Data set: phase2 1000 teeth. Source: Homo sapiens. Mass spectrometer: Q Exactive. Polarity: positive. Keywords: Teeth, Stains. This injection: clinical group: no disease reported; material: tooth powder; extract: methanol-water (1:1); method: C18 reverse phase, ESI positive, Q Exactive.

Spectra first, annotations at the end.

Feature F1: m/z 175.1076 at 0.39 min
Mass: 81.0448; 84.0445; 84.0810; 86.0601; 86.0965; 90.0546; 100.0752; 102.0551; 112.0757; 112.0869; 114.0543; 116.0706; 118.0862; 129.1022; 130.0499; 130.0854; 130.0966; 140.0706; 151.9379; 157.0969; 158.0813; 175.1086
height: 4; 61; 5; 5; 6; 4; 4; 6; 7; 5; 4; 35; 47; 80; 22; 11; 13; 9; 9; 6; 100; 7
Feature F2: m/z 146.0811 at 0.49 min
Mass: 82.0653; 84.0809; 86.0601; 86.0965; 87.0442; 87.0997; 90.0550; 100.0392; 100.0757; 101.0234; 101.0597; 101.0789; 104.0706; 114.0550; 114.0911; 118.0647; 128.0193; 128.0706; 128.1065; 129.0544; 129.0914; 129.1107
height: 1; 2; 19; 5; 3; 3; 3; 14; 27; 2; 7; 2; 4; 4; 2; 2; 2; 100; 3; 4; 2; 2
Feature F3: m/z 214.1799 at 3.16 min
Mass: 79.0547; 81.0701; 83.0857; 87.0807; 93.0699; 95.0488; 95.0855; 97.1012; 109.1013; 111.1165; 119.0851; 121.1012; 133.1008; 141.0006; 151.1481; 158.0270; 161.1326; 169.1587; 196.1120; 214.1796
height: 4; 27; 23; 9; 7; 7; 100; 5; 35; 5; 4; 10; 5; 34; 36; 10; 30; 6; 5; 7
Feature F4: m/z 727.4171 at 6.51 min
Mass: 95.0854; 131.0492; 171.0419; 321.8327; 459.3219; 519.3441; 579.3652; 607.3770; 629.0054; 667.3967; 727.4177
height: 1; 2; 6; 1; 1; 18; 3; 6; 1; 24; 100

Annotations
F1 (175.1076): Likely formula C7H14N2O3 ([M+H]+, ion C7H15N2O3+). (p = 0.99).
Fragment ions: 175.1086: C7H15N2O3+ precursor | 158.0813: C7H12NO3+ (loss of NH3) | 157.0969: C7H13N2O2+ (loss of H2O) | 140.0706: C7H10NO2+ (loss of H2O + NH3) | 130.0854: C6H12NO2+ (loss of CH3NO) | 130.0499: C5H8NO3+ (loss of C2H7N) | 129.1022: C6H13N2O+ (loss of CH2O2) | 118.0862: C5H12NO2+ (loss of C2H3NO) | 116.0706: C5H10NO2+ (loss of C2H5NO) | 114.0543: C5H8NO2+ (loss of C2H7NO) | 112.0757: C6H10NO+ (loss of CH5NO2) | 102.0551: C4H8NO2+ (loss of C3H7NO) | 86.0965: C5H12N+ (loss of C2H3NO3) | 86.0601: C4H8NO+ (loss of C3H7NO2) | 84.0810: C5H10N+ (loss of C2H5NO3) | 84.0445: C4H6NO+ (loss of C3H9NO2) | 81.0448: C4H5N2+ (loss of C3H10O3)
Possible structures for C7H14N2O3 [M+H]+ (probability): Theanine, CCNC(=O)CCC(N)C(=O)O (0.19) | not listed (0.81)
F2 (146.0811): Level 3: C6H11NO3 | [M+H]+ | N-butyrylglycine or isomer | C(C)CC(=O)NCC(=O)O. Class: Organic acids and derivatives / Carboxylic acids and derivatives.
Fragment ions: 129.0544: C6H9O3+ (loss of NH3) | 128.0706: C6H10NO2+ (loss of H2O) | 104.0706: C4H10NO2+ (loss of C2H2O) | 101.0597: C5H9O2+ (loss of CH3NO) | 100.0757: C5H10NO+ (loss of CH2O2) | 100.0392: C4H6NO2+ (loss of C2H6O) | 90.0550: C3H8NO2+ (loss of C3H4O) | 87.0442: C4H7O2+ (loss of C2H5NO) | 86.0601: C4H8NO+ (loss of C2H4O2) | 84.0809: C5H10N+ (loss of CH2O3) | 82.0653: C5H8N+ (loss of CH2O2 + H2O)
F3 (214.1799): Composition C12H24NO2+; not identified further.
Fragment ions: 214.1796: C12H24NO2+ precursor | 169.1587: C11H21O+ (loss of CH3NO) | 161.1326: C12H17+ (loss of 2 H2O + NH3) | 151.1481: C11H19+ (loss of CH5NO2) | 133.1008: C10H13+ (loss of C2H11NO2) | 121.1012: C9H13+ (loss of C3H11NO2) | 119.0851: C9H11+ (loss of C3H13NO2) | 111.1165: C8H15+ | 109.1013: C8H13+ | 97.1012: C7H13+ | 95.0855: C7H11+ | 95.0488: C6H7O+ | 93.0699: C7H9+ | 87.0807: C5H11O+ | 83.0857: C6H11+ | 81.0701: C6H9+
F4 (727.4171): Likely formula C43H60O8 ([M+Na]+, ion C43H60NaO8+). Class: Prenol lipids.
Fragment ions: 727.4177: C43H60NaO8+ precursor | 667.3967: C41H56NaO6+ (loss of C2H4O2) | 171.0419: C9H8NaO2+ | 131.0492: C9H7O+
Possible structures for C43H60O8 [M+Na]+ (probability): CC(=O)OC1CC(C2CCC34CC23CCC2C3(C)CCC(OC(=O)C=Cc5ccccc5)C(C)(C)C3CC(OC(C)=O)C24C)COC1C(C)(C)O (0.27) | CC(=O)OC1CC2C(C)(C)C(OC(=O)C=Cc3ccccc3)CCC2(C)C2CCC34CC3(CCC4C3COC(C(C)(C)OC(C)=O)C(O)C3)C12C (in silico) (0.03) | CC(=O)OC1OC(C(OC(C)=O)C(C)(C)O)CC1C1CCC23CC12CCC1C2(C)CCC(OC(=O)C=Cc4ccccc4)C(C)(C)C2CCC13C (in silico) (0.03) | not listed (0.67)
